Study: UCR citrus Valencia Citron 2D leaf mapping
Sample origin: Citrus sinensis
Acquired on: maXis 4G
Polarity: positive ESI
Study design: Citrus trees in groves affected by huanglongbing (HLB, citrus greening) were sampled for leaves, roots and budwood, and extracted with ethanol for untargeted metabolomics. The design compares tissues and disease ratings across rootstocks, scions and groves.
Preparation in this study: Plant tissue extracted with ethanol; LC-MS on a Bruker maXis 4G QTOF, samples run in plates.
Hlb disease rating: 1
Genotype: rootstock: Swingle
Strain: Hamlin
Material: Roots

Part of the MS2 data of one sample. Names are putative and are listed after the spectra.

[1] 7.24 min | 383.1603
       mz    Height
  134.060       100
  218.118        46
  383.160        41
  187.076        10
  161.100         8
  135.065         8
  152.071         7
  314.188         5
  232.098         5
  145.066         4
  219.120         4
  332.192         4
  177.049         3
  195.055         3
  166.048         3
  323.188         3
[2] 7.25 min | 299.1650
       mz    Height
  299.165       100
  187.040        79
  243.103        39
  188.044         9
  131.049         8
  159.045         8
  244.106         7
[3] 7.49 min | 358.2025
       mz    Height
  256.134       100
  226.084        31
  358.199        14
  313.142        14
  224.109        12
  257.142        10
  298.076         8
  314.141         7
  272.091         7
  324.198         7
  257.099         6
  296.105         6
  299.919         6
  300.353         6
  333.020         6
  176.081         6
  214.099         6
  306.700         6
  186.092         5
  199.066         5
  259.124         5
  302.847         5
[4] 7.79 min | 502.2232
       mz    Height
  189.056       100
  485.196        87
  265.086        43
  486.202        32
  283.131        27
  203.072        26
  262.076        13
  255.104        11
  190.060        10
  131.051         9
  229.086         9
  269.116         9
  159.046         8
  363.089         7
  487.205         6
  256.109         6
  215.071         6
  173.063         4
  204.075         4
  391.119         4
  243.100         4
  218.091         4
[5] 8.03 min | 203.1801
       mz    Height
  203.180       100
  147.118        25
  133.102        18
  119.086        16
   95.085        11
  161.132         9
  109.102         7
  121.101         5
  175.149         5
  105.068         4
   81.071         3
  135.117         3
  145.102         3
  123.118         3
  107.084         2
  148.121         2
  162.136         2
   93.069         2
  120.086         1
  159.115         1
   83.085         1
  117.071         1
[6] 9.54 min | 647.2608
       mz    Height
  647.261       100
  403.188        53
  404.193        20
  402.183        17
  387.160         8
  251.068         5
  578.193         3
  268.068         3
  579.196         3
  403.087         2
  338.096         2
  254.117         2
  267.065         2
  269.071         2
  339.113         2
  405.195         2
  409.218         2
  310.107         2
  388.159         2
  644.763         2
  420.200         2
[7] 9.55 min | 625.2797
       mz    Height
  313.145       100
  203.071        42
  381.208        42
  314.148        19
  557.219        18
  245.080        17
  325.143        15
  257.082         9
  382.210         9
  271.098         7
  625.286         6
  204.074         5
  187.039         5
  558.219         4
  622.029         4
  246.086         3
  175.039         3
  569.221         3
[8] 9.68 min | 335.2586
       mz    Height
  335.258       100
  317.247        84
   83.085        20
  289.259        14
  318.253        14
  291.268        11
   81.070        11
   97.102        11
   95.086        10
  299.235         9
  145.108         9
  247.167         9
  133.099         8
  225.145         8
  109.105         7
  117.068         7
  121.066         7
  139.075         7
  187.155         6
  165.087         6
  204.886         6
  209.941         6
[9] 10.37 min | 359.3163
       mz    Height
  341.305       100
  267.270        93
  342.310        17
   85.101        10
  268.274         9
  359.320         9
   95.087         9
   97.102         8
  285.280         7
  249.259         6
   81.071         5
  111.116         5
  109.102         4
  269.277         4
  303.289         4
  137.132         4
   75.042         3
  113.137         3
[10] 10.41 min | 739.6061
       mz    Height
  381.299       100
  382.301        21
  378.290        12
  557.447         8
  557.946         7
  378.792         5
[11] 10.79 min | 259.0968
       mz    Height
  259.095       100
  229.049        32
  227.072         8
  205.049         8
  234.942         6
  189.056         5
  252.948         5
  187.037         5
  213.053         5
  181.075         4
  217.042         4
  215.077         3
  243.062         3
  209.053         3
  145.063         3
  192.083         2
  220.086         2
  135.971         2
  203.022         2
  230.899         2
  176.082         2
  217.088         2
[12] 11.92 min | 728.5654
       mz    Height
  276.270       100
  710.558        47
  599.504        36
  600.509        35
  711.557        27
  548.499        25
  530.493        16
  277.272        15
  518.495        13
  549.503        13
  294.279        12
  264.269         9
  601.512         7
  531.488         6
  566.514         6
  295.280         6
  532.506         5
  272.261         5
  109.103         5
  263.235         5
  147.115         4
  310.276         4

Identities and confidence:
1 (383.1603): C21H23N2O5+; most likely C21H22N2O5 as [M+H]+. No structure assigned.
Peak assignments: 134.060 C8H8NO+; 145.066 C10H9O+; 152.071 C8H10NO2+; 187.076 C12H11O2+; 218.118 C13H16NO2+; 232.098 C13H14NO3+; 383.160 C21H23N2O5+ precursor
2 (299.1650): The ion is C19H23O3+.
Peak assignments: 131.049 C9H7O+; 159.045 C10H7O2+; 187.040 C11H7O3+; 243.103 C15H15O3+ (C4H8 lost); 299.165 C19H23O3+ precursor
3 (358.2025): The ion is C21H28NO4+.
Peak assignments: 186.092 C12H12NO+; 224.109 C15H14NO+; 256.134 C16H18NO2+; 314.141 C18H20NO4+ (C3H8 lost); 358.199 C21H28NO4+ precursor
4 (502.2232): The ion is C30H32NO6+. Class: Coumarins and derivatives.
Peak assignments: 189.056 C11H9O3+; 203.072 C15H9N+•; 215.071 C13H11O3+; 229.086 C14H13O3+; 255.104 C16H15O3+; 265.086 C17H13O3+; 363.089 C21H15O6+; 391.119 C23H19O6+; 485.196 C30H29O6+ (NH3 lost)
5 (203.1801): The ion is C15H23+.
Peak assignments: 81.071 C6H9+; 83.085 C6H11+; 95.085 C7H11+; 109.102 C8H13+ (C7H10 lost); 117.071 C9H9+ (C6H14 lost); 119.086 C9H11+ (C6H12 lost); 121.101 C9H13+ (C6H10 lost); 123.118 C9H15+ (C6H8 lost); 133.102 C10H13+ (C5H10 lost); 135.117 C10H15+ (C5H8 lost); 145.102 C11H13+ (C4H10 lost); 147.118 C11H15+ (C4H8 lost); 161.132 C12H17+ (C3H6 lost); 175.149 C13H19+ (C2H4 lost); 203.180 C15H23+ precursor
6 (647.2608): C38H40NaO8+; most likely C38H40O8 as [M+Na]+. No structure assigned. Class: Coumarins and derivatives.
Ranked candidates for C38H40O8 [M+Na]+: 0.30 C=CC(C)(C)c1cc2c(OC3c4c(ccc5ccc(=O)oc45)OC(C)(C)C3O)c3c(c(C(C)(C)C=C)c2oc1=O)OC(C)(C)C=C3; 0.70 other
Peak assignments: 251.068 C14H12NaO3+; 387.160 C25H23O4+; 403.188 C24H28NaO4+; 647.261 C38H40NaO8+ precursor
7 (625.2797): The ion is C38H41O8+. Class: Coumarins and derivatives.
Peak assignments: 187.039 C11H7O3+; 203.071 C12H11O3+; 245.080 C14H13O4+; 257.082 C15H13O4+; 271.098 C16H15O4+; 313.145 C19H21O4+; 325.143 C20H21O4+; 381.208 C24H29O4+; 557.219 C33H33O8+ (C5H8 lost); 625.286 C38H41O8+ precursor
8 (335.2586): The ion is C21H35O3+.
Ranked candidates for C21H34O3 [M+H]+: 0.10 CC12CC(O)C3C(CCC4CCCCC43C)C1CCC2C(=O)CO; 0.90 other
Peak assignments: 81.070 C6H9+; 83.085 C6H11+; 95.086 C7H11+; 97.102 C7H13+; 121.066 C8H9O+; 139.075 C8H11O2+; 291.268 C20H35O+ (CO2 lost); 317.247 C21H33O2+ (H2O lost); 335.258 C21H35O3+ precursor
9 (359.3163): The ion is C21H43O4+. Class: Glycerolipids.
Peak assignments: 81.071 C6H9+; 85.101 C6H13+; 95.087 C7H11+; 97.102 C7H13+; 109.102 C8H13+; 249.259 C18H33+; 267.270 C18H35O+ (C3H8O3 lost); 285.280 C18H37O2+ (C3H6O2 lost); 341.305 C21H41O3+ (H2O lost); 359.320 C21H43O4+ precursor
10 (739.6061): The ion is C42H84NaO8+.
11 (259.0968): The ion is C15H15O4+. Class: Coumarins and derivatives.
Ranked candidates for C15H14O4 [M+H]+: 0.23 Xanthoxyletin, COc1c2c(cc3oc(=O)ccc13)OC(C)(C)C=C2; 0.08 5-Methoxyseselin, COc1cc2c(c3oc(=O)ccc13)C=CC(C)(C)O2; 0.08 Alloxanthoxyletin, COc1cc2oc(=O)ccc2c2c1C=CC(C)(C)O2; 0.05 4-methoxy-8,8-dimethylpyrano[2,3-f]chromen-2-one, COc1cc(=O)oc2c3c(ccc12)OC(C)(C)C=C3; 0.56 other
Peak assignments: 205.049 C11H9O4+ (C4H6 lost); 217.088 C13H13O3+ (C2H2O lost); 227.072 C14H11O3+ (CH4O lost); 229.049 C13H9O4+ (C2H6 lost); 259.095 C15H15O4+ precursor
12 (728.5654): [M+H]+ of HexCer 35:2;O3, C41H77NO9.
Peak assignments: 264.269 C18H34N+; 276.270 C19H34N+; 294.279 C19H36NO+; 310.276 C19H36NO2+; 518.495 C34H64NO2+; 530.493 C35H64NO2+; 548.499 C39H64O+•; 549.503 C39H65O+; 566.514 C35H68NO4+; 599.504 C39H67O4+; 710.558 C41H76NO8+ (H2O lost)
